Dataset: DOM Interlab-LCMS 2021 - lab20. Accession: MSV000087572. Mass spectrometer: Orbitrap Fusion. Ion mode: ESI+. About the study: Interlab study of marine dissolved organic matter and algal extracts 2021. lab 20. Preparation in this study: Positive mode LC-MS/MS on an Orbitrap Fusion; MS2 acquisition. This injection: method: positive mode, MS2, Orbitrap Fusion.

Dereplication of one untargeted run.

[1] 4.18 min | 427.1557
pico 229.083 intens. 24 C14H13O3+
pico 231.099 intens. 21 C14H15O3+
pico 243.099 intens. 29 C15H15O3+
pico 245.114 intens. 22 C15H17O3+
pico 257.078 intens. 27
pico 257.114 intens. 27 C16H17O3+
pico 261.109 intens. 25 C15H17O4+
pico 271.093 intens. 36
pico 285.108 intens. 37 C17H17O4+
pico 289.103 intens. 37 C16H17O5+
pico 299.088 intens. 28 C17H15O5+
pico 303.118 intens. 33 C17H19O5+
pico 313.104 intens. 30 C18H17O5+
pico 317.098 intens. 39 C17H17O6+
pico 331.113 intens. 57 C18H19O6+
pico 335.106 intens. 32
pico 345.128 intens. 23 C19H21O6+
pico 349.087 intens. 31 C17H17O8+
pico 349.123 intens. 61 C18H21O7+
pico 359.108 intens. 43 C19H19O7+
pico 363.137 intens. 34
pico 367.132 intens. 22
pico 377.117 intens. 56 C19H21O8+
pico 381.148 intens. 27
pico 391.134 intens. 35 C20H23O8+
pico 395.136 intens. 34
pico 409.147 intens. 39
pico 427.152 intens. 100 C20H27O10+ (precursor)
Call: Ion C20H27O10+, likely [M+H]+ of C20H26O10; structure open. (p = 0.92)

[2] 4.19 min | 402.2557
pico 144.064 intens. 21 C6H10NO3+
pico 158.079 intens. 6 C7H12NO3+
pico 159.063 intens. 5 C7H11O4+
pico 176.090 intens. 100 C7H14NO4+
pico 199.178 intens. 40 C11H23N2O+
pico 227.173 intens. 12 C12H23N2O2+
pico 247.094 intens. 4
pico 261.109 intens. 5
pico 275.088 intens. 5
pico 289.104 intens. 8
pico 289.172 intens. 16 C13H25N2O5+
pico 307.114 intens. 11
pico 317.099 intens. 5
pico 321.129 intens. 5
pico 325.124 intens. 5
pico 335.109 intens. 10
pico 339.140 intens. 6
pico 349.125 intens. 7
pico 352.163 intens. 36
pico 353.119 intens. 8
pico 361.120 intens. 6
pico 367.099 intens. 4
pico 367.134 intens. 15
pico 370.144 intens. 5
pico 370.174 intens. 16
pico 384.191 intens. 5
pico 385.144 intens. 9
pico 402.258 intens. 21 C19H36N3O6+ (precursor)
Call: Ion C19H36N3O6+, likely [M+H]+ of C19H35N3O6; structure open. Class: Polypeptides. (p = 0.99)

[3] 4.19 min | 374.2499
pico 130.085 intens. 7 C6H12NO2+
pico 156.100 intens. 9 C8H14NO2+
pico 174.110 intens. 35 C8H16NO3+
pico 184.131 intens. 11 C10H18NO2+
pico 206.151 intens. 6
pico 215.136 intens. 16
pico 216.157 intens. 25 C11H22NO3+
pico 234.146 intens. 9
pico 240.156 intens. 9 C13H22NO3+
pico 242.172 intens. 5 C13H24NO3+
pico 247.093 intens. 4
pico 252.156 intens. 4
pico 258.167 intens. 8 C13H24NO4+
pico 261.109 intens. 4
pico 266.172 intens. 9
pico 279.083 intens. 4
pico 279.119 intens. 4
pico 284.182 intens. 26 C15H26NO4+
pico 302.192 intens. 29 C15H28NO5+
pico 307.114 intens. 5
pico 311.108 intens. 5
pico 325.124 intens. 4
pico 338.228 intens. 6 C19H32NO4+
pico 339.104 intens. 4
pico 339.140 intens. 7
pico 356.239 intens. 18 C19H34NO5+
pico 357.151 intens. 4
pico 374.250 intens. 100 C19H36NO6+ (precursor)
Call: Tentative composition C19H36NO6+. (p = 0.84)

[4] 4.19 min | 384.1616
pico 246.108 intens. 18
pico 261.109 intens. 20 C15H17O4+
pico 274.103 intens. 25
pico 289.104 intens. 23 C16H17O5+
pico 292.113 intens. 31 C15H18NO5+
pico 306.093 intens. 22 C15H16NO6+
pico 306.129 intens. 33 C16H20NO5+
pico 307.114 intens. 20 C16H19O6+
pico 310.124 intens. 18 C15H20NO6+
pico 317.099 intens. 18 C17H17O6+
pico 320.109 intens. 26 C16H18NO6+
pico 321.130 intens. 27 C17H21O6+
pico 324.103 intens. 20 C15H18NO7+
pico 324.139 intens. 33 C16H22NO6+
pico 334.089 intens. 17
pico 334.124 intens. 45 C17H20NO6+
pico 335.109 intens. 25 C17H19O7+
pico 349.124 intens. 45 C18H21O7+
pico 349.160 intens. 27
pico 352.098 intens. 35
pico 352.135 intens. 79 C17H22NO7+
pico 352.171 intens. 17
pico 366.113 intens. 19
pico 366.150 intens. 55 C18H24NO7+
pico 366.185 intens. 21
pico 367.134 intens. 45 C18H23O8+
pico 367.171 intens. 19
pico 384.161 intens. 100 C18H26NO8+ (precursor)
Call: Composition C18H26NO8+; not identified further. (p = 0.98)

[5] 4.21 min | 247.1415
pico 131.084 intens. 6 C10H11+
pico 145.099 intens. 5 C11H13+
pico 146.095 intens. 4
pico 148.110 intens. 4
pico 159.078 intens. 7 C11H11O+
pico 159.115 intens. 8 C12H15+
pico 173.081 intens. 4
pico 173.094 intens. 5 C12H13O+
pico 174.089 intens. 20 C11H12NO+
pico 174.126 intens. 14 C12H16N+
pico 176.105 intens. 4 C11H14NO+
pico 187.073 intens. 10 C12H11O2+
pico 187.110 intens. 8 C13H15O+
pico 188.104 intens. 4
pico 200.092 intens. 3
pico 201.076 intens. 4
pico 201.125 intens. 3
pico 202.084 intens. 3
pico 202.120 intens. 100 C13H16NO+
pico 212.104 intens. 9 C14H14NO+
pico 218.102 intens. 4
pico 229.083 intens. 3
pico 229.119 intens. 4
pico 229.131 intens. 5 C14H17N2O+
pico 229.167 intens. 3
pico 230.115 intens. 27 C14H16NO2+
pico 233.053 intens. 4
pico 247.141 intens. 64 C14H19N2O2+ (precursor)
Call: Composition C14H19N2O2+; not identified further. (p = 1.00)

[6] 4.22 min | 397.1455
pico 213.089 intens. 18 C14H13O2+
pico 217.083 intens. 19 C13H13O3+
pico 227.104 intens. 19 C15H15O2+
pico 229.119 intens. 18 C15H17O2+
pico 231.099 intens. 23 C14H15O3+
pico 241.083 intens. 20
pico 245.078 intens. 20 C14H13O4+
pico 245.114 intens. 22 C15H17O3+
pico 255.098 intens. 19 C16H15O3+
pico 259.093 intens. 29 C15H15O4+
pico 273.109 intens. 35 C16H17O4+
pico 277.103 intens. 18 C15H17O5+
pico 287.087 intens. 22 C16H15O5+
pico 287.124 intens. 22 C17H19O4+
pico 291.118 intens. 27 C16H19O5+
pico 301.103 intens. 33 C17H17O5+
pico 301.139 intens. 19 C18H21O4+
pico 305.099 intens. 20 C16H17O6+
pico 319.113 intens. 46 C17H19O6+
pico 329.098 intens. 17 C18H17O6+
pico 333.128 intens. 26
pico 337.125 intens. 20 C17H21O7+
pico 347.106 intens. 34
pico 351.137 intens. 18
pico 361.123 intens. 21 C19H21O7+
pico 365.130 intens. 29
pico 379.132 intens. 40
pico 397.143 intens. 100 C19H25O9+ (precursor)
Call: Ion C19H25O9+, likely [M+H]+ of C19H24O9; structure open. (p = 0.96)

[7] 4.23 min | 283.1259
pico 135.079 intens. 6 C9H11O+
pico 142.085 intens. 5 C7H12NO2+
pico 145.074 intens. 15 C9H9N2+
pico 149.094 intens. 4 C10H13O+
pico 159.078 intens. 5 C11H11O+
pico 161.094 intens. 4 C11H13O+
pico 163.073 intens. 11 C10H11O2+
pico 163.110 intens. 10 C11H15O+
pico 173.069 intens. 100 C10H9N2O+
pico 177.089 intens. 8 C11H13O2+
pico 181.084 intens. 6 C10H13O3+
pico 191.068 intens. 8 C11H11O3+
pico 191.079 intens. 16 C10H11N2O2+
pico 191.104 intens. 5 C12H15O2+
pico 201.063 intens. 17 C11H9N2O2+
pico 205.083 intens. 12 C12H13O3+
pico 205.095 intens. 6 C11H13N2O2+
pico 209.078 intens. 11 C11H13O4+
pico 219.074 intens. 12 C11H11N2O3+
pico 223.094 intens. 11 C12H15O4+
pico 223.105 intens. 5 C11H15N2O3+
pico 233.089 intens. 38 C12H13N2O3+
pico 247.129 intens. 4
pico 251.100 intens. 51 C12H15N2O4+
pico 251.135 intens. 9
pico 265.115 intens. 36 C13H17N2O4+
pico 265.138 intens. 6
pico 283.127 intens. 13 C13H19N2O5+ (precursor)
Call: Ion C13H19N2O5+, likely [M+H]+ of C13H18N2O5; structure open. (p = 0.99)

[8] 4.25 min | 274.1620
pico 123.115 intens. 6 C9H15+
pico 128.069 intens. 3
pico 133.099 intens. 3
pico 135.079 intens. 3
pico 137.094 intens. 2
pico 142.085 intens. 2
pico 147.115 intens. 17 C11H15+
pico 151.110 intens. 24 C10H15O+
pico 157.099 intens. 3
pico 160.058 intens. 9 C6H10NO4+
pico 161.094 intens. 3
pico 165.126 intens. 8 C11H17O+
pico 169.120 intens. 9 C10H17O2+
pico 175.110 intens. 30 C12H15O+
pico 183.099 intens. 5 C10H15O3+
pico 183.136 intens. 7 C11H19O2+
pico 193.120 intens. 81 C12H17O2+
pico 203.104 intens. 16 C13H15O2+
pico 211.130 intens. 44 C12H19O3+
pico 214.083 intens. 3
pico 221.114 intens. 62 C13H17O3+
pico 230.115 intens. 10
pico 239.125 intens. 100 C13H19O4+
pico 242.078 intens. 3
pico 256.129 intens. 4
pico 257.135 intens. 29 C13H21O5+
pico 274.162 intens. 11 C13H24NO5+ (precursor)
Call: Ion C13H24NO5+, likely [M+NH4]+ of C13H20O5; structure open. (p = 0.97)

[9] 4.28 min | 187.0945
pico 123.079 intens. 8 C8H11O+
pico 123.115 intens. 3
pico 127.037 intens. 3
pico 127.074 intens. 35 C7H11O2+
pico 128.060 intens. 2
pico 129.068 intens. 3
pico 131.084 intens. 9
pico 133.100 intens. 9
pico 137.058 intens. 73 C8H9O2+
pico 141.068 intens. 3
pico 141.089 intens. 77 C8H13O2+
pico 143.084 intens. 3
pico 144.092 intens. 3
pico 146.058 intens. 5
pico 151.073 intens. 14 C9H11O2+
pico 151.110 intens. 6
pico 154.978 intens. 2
pico 154.999 intens. 8
pico 155.068 intens. 24 C8H11O3+
pico 159.078 intens. 9
pico 159.115 intens. 5
pico 168.993 intens. 4
pico 169.084 intens. 100 C9H13O3+
pico 169.120 intens. 3
pico 172.086 intens. 5
pico 187.094 intens. 6 C9H15O4+ (precursor)
Call: Ion C9H15O4+, likely [M+H]+ of C9H14O4; structure open. (p = 0.96)

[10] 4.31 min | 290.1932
pico 121.100 intens. 3
pico 131.084 intens. 5 C10H11+
pico 135.115 intens. 2
pico 138.126 intens. 9 C9H16N+
pico 145.099 intens. 10 C11H13+
pico 149.094 intens. 12 C10H13O+
pico 152.142 intens. 3
pico 155.084 intens. 2
pico 163.110 intens. 11 C11H15O+
pico 166.121 intens. 12
pico 169.084 intens. 2
pico 173.094 intens. 10 C12H13O+
pico 180.136 intens. 5 C11H18NO+
pico 184.131 intens. 43 C10H18NO2+
pico 191.104 intens. 34 C12H15O2+
pico 195.099 intens. 3
pico 198.146 intens. 19 C11H20NO2+
pico 205.120 intens. 2
pico 208.131 intens. 45 C12H18NO2+
pico 212.162 intens. 5 C12H22NO2+
pico 216.157 intens. 13 C11H22NO3+
pico 223.130 intens. 18 C13H19O3+
pico 227.125 intens. 7 C12H19O4+
pico 240.156 intens. 100 C13H22NO3+
pico 241.141 intens. 2
pico 248.161 intens. 2
pico 272.182 intens. 16 C14H26NO4+
pico 290.192 intens. 67 C14H28NO5+ (precursor)
Call: Ion C14H28NO5+, likely [M+H]+ of C14H27NO5; structure open. (p = 0.87)

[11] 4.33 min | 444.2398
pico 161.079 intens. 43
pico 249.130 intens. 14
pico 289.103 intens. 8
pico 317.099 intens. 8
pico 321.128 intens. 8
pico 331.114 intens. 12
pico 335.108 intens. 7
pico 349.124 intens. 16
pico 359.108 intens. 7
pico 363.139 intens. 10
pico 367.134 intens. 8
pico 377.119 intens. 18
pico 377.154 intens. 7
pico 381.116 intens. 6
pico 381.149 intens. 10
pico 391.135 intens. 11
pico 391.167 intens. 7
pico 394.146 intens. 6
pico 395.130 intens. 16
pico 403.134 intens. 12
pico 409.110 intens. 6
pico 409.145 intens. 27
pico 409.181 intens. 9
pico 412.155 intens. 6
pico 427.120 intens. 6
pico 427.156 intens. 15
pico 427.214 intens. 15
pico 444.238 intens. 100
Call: No annotation.

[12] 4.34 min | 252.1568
pico 122.059 intens. 4 C7H8NO+
pico 126.053 intens. 3
pico 136.074 intens. 3
pico 150.089 intens. 3
pico 164.105 intens. 4
pico 192.063 intens. 4
pico 192.099 intens. 5 C11H14NO2+
pico 192.136 intens. 22 C12H18NO+
pico 202.120 intens. 2
pico 206.114 intens. 2
pico 220.057 intens. 3
pico 220.094 intens. 7
pico 220.130 intens. 97 C13H18NO2+
pico 220.165 intens. 3
pico 234.109 intens. 5
pico 234.145 intens. 2
pico 234.182 intens. 6
pico 252.156 intens. 100 C14H22NO3+ (precursor)
Call: Ion C14H22NO3+, likely [M+H]+ of C14H21NO3; structure open. (p = 0.95).
Structure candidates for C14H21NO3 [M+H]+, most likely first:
- COC(=O)CCCCCCCc1ccc(O)cn1 (in silico) (0.10)
- not listed (0.90)

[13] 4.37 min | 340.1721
pico 133.100 intens. 8 C10H13+
pico 140.069 intens. 5 C7H10NO2+
pico 147.079 intens. 5 C10H11O+
pico 147.115 intens. 6 C11H15+
pico 155.105 intens. 6 C9H15O2+
pico 157.099 intens. 4 C12H13+
pico 161.094 intens. 10 C11H13O+
pico 166.084 intens. 9 C9H12NO2+
pico 174.126 intens. 4 C12H16N+
pico 175.110 intens. 24 C12H15O+
pico 179.104 intens. 6 C11H15O2+
pico 202.120 intens. 17 C13H16NO+
pico 203.104 intens. 24 C13H15O2+
pico 205.120 intens. 6 C13H17O2+
pico 206.115 intens. 4 C12H16NO2+
pico 207.135 intens. 15 C13H19O2+
pico 212.089 intens. 5 C10H14NO4+
pico 217.120 intens. 4 C14H17O2+
pico 230.115 intens. 9 C14H16NO2+
pico 234.146 intens. 15 C14H20NO2+
pico 235.130 intens. 6 C14H19O3+
pico 248.125 intens. 6 C14H18NO3+
pico 262.141 intens. 17 C15H20NO3+
pico 280.151 intens. 11 C15H22NO4+
pico 294.166 intens. 68 C16H24NO4+
pico 308.109 intens. 6
pico 308.145 intens. 12 C16H22NO5+
pico 340.171 intens. 100 C17H26NO6+ (precursor)
Call: Ion C17H26NO6+, likely [M+H]+ of C17H25NO6; structure open. Class: Carboxylic acids and derivatives. (p = 0.97)

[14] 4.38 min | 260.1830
pico 133.100 intens. 11 C10H13+
pico 151.110 intens. 8 C10H15O+
pico 154.121 intens. 32 C9H16NO+
pico 161.094 intens. 7 C11H13O+
pico 165.089 intens. 5 C10H13O2+
pico 168.072 intens. 2
pico 179.105 intens. 12 C11H15O2+
pico 183.136 intens. 2
pico 186.147 intens. 100 C10H20NO2+
pico 189.149 intens. 2
pico 193.084 intens. 4
pico 211.094 intens. 7
pico 211.130 intens. 2
pico 260.183 intens. 50 C13H26NO4+ (precursor)
Call: Composition C13H26NO4+; not identified further. (p = 0.99)

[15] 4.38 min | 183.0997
pico 121.100 intens. 3
pico 123.043 intens. 8 C7H7O2+
pico 123.079 intens. 100 C8H11O+
pico 123.115 intens. 4
pico 125.058 intens. 6 C7H9O2+
pico 131.973 intens. 3
pico 133.063 intens. 4
pico 137.058 intens. 2
pico 137.094 intens. 12 C9H13O+
pico 141.053 intens. 3
pico 141.089 intens. 3
pico 142.121 intens. 3
pico 147.079 intens. 4
pico 147.115 intens. 3
pico 148.036 intens. 2
pico 151.037 intens. 6
pico 151.073 intens. 34 C9H11O2+
pico 154.988 intens. 3
pico 155.105 intens. 2
pico 165.089 intens. 11 C10H13O2+
pico 165.125 intens. 2
pico 183.099 intens. 17 C10H15O3+ (precursor)
Call: Composition C10H15O3+; not identified further. (p = 1.00)

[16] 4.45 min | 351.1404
pico 157.099 intens. 20 C12H13+
pico 185.094 intens. 24 C13H13O+
pico 189.089 intens. 17 C12H13O2+
pico 199.109 intens. 21 C14H15O+
pico 203.104 intens. 25 C13H15O2+
pico 213.088 intens. 24 C14H13O2+
pico 217.083 intens. 19 C13H13O3+
pico 217.120 intens. 16 C14H17O2+
pico 227.104 intens. 27 C15H15O2+
pico 229.119 intens. 16 C15H17O2+
pico 231.099 intens. 32 C14H15O3+
pico 241.083 intens. 17 C15H13O3+
pico 245.078 intens. 20 C14H13O4+
pico 245.114 intens. 33 C15H17O3+
pico 255.098 intens. 23 C16H15O3+
pico 259.092 intens. 21
pico 259.129 intens. 22 C16H19O3+
pico 273.108 intens. 45 C16H17O4+
pico 273.144 intens. 17
pico 287.124 intens. 22 C17H19O4+
pico 291.119 intens. 26 C16H19O5+
pico 301.104 intens. 25 C17H17O5+
pico 305.133 intens. 27
pico 315.119 intens. 17 C18H19O5+
pico 319.125 intens. 41
pico 333.127 intens. 35
pico 333.166 intens. 16
pico 351.139 intens. 100 C18H23O7+ (precursor)
Call: Composition C18H23O7+; not identified further. (p = 1.00)

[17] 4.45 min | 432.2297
pico 144.064 intens. 4
pico 146.116 intens. 27 C7H16NO2+
pico 150.053 intens. 3
pico 167.079 intens. 7 C8H11N2O2+
pico 182.079 intens. 9 C9H12NO3+
pico 195.074 intens. 28 C9H11N2O3+
pico 197.126 intens. 5 C10H17N2O2+
pico 211.142 intens. 5 C11H19N2O2+
pico 214.105 intens. 9 C10H16NO4+
pico 227.100 intens. 18 C10H15N2O4+
pico 241.115 intens. 100 C11H17N2O4+
pico 255.094 intens. 8 C11H15N2O5+
pico 257.146 intens. 7 C12H21N2O4+
pico 259.126 intens. 69 C11H19N2O5+
pico 269.110 intens. 70 C12H17N2O5+
pico 271.162 intens. 21 C13H23N2O4+
pico 287.120 intens. 34 C12H19N2O6+
pico 289.172 intens. 3
pico 319.113 intens. 4
pico 337.124 intens. 5
pico 365.119 intens. 5
pico 379.134 intens. 3
pico 382.193 intens. 7 C18H28N3O6+
pico 383.129 intens. 5
pico 391.132 intens. 6
pico 397.144 intens. 8
pico 414.219 intens. 46 C19H32N3O7+
pico 432.232 intens. 36 C19H34N3O8+ (precursor)
Call: Ion C19H34N3O8+, likely [M+H]+ of C19H33N3O8; structure open. (p = 0.95)

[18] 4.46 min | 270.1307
pico 136.074 intens. 16 C8H10NO+
pico 150.090 intens. 3
pico 152.105 intens. 4
pico 154.084 intens. 12 C8H12NO2+
pico 164.069 intens. 4
pico 168.100 intens. 3
pico 178.084 intens. 3
pico 180.100 intens. 19 C10H14NO2+
pico 193.084 intens. 3
pico 196.094 intens. 100 C10H14NO3+
pico 206.079 intens. 2
pico 210.110 intens. 18 C11H16NO3+
pico 238.104 intens. 11 C12H16NO4+
pico 270.130 intens. 25 C13H20NO5+ (precursor)
Call: Composition C13H20NO5+; not identified further. (p = 1.00)

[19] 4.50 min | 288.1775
pico 123.115 intens. 24 C9H15+
pico 125.095 intens. 10 C8H13O+
pico 133.100 intens. 19 C10H13+
pico 135.079 intens. 3
pico 141.126 intens. 3
pico 151.110 intens. 8 C10H15O+
pico 153.089 intens. 6 C9H13O2+
pico 161.094 intens. 8 C11H13O+
pico 165.089 intens. 4
pico 169.120 intens. 17 C10H17O2+
pico 179.104 intens. 7 C11H15O2+
pico 187.130 intens. 100 C10H19O3+
pico 189.088 intens. 5 C12H13O2+
pico 193.084 intens. 4 C11H13O3+
pico 196.131 intens. 37 C11H18NO2+
pico 201.136 intens. 3
pico 201.146 intens. 21 C11H21O3+
pico 203.125 intens. 12 C10H19O4+
pico 207.099 intens. 9 C12H15O3+
pico 224.125 intens. 9 C12H18NO3+
pico 225.109 intens. 13 C12H17O4+
pico 228.064 intens. 3
pico 228.157 intens. 41 C12H22NO3+
pico 238.141 intens. 4
pico 239.125 intens. 6 C13H19O4+
pico 253.105 intens. 3
pico 256.152 intens. 6 C13H22NO4+
pico 288.177 intens. 82 C14H26NO5+ (precursor)
Call: Composition C14H26NO5+; not identified further. (p = 1.00)

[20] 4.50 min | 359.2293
pico 122.095 intens. 8 C8H12N+
pico 133.100 intens. 12 C10H13+
pico 135.079 intens. 12 C9H11O+
pico 143.084 intens. 3 C11H11+
pico 147.079 intens. 4 C10H11O+
pico 149.094 intens. 14 C10H13O+
pico 158.071 intens. 6 C11H10O+•
pico 159.073 intens. 11
pico 160.082 intens. 3
pico 160.110 intens. 4 C11H14N+
pico 161.094 intens. 14 C11H13O+
pico 164.105 intens. 13 C10H14NO+
pico 172.074 intens. 4 C11H10NO+
pico 176.105 intens. 8 C11H14NO+
pico 178.121 intens. 7 C11H16NO+
pico 196.131 intens. 8 C11H18NO2+
pico 205.131 intens. 44 C12H17N2O+
pico 221.078 intens. 4
pico 235.093 intens. 3
pico 249.074 intens. 3
pico 251.136 intens. 4 C13H19N2O3+
pico 253.104 intens. 3
pico 263.088 intens. 3
pico 264.119 intens. 4
pico 281.098 intens. 4
pico 300.010 intens. 7
pico 341.220 intens. 5
pico 359.229 intens. 100 C21H31N2O3+ (precursor)
Call: Tentative composition C21H31N2O3+. (p = 0.72)
